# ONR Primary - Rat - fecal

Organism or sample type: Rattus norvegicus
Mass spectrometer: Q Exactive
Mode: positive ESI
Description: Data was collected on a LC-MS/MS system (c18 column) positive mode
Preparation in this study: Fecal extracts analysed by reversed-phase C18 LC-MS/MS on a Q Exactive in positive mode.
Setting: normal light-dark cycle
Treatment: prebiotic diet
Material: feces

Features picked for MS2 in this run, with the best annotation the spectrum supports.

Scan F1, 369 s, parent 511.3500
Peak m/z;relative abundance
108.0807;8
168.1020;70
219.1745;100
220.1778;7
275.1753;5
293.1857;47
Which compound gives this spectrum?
No confident match or formula.

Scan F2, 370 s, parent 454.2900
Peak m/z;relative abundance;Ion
57.0705;11;C4H9+
62.0606;30;C2H8NO+
69.0704;7;C5H9+
81.0704;6;C6H9+
95.0854;7;C7H11+
109.1018;6;C8H13+
134.0132;4;
149.0952;5;
155.0101;8;C3H8O5P+
224.2168;5;
234.2903;5;
263.9965;5;
313.2735;100;C19H37O3+
314.2773;9;
372.9677;7;
454.2938;6;C21H45NO7P+ precursor
Which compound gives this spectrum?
Level 3: LPE 16:0 | C21H44NO7P | [M+H]+.

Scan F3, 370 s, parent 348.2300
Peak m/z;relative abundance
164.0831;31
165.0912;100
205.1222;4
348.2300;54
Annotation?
No confident match or formula.

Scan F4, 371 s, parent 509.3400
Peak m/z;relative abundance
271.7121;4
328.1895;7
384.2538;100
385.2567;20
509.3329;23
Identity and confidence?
No confident match or formula.

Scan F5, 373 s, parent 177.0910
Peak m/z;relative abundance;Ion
88.0214;7;
119.0491;13;C8H7O+
121.0645;6;C8H9O+
149.0961;18;C10H13O+
162.0676;4;C10H10O2+•
177.0909;100;C11H13O2+ precursor
Identity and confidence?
The ion is C11H13O2+.
Structure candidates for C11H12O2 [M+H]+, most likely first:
- 3-(4-methoxyphenyl)-2-methylprop-2-enal, COc1ccc(C=C(C)C=O)cc1 0.11
- something else 0.89
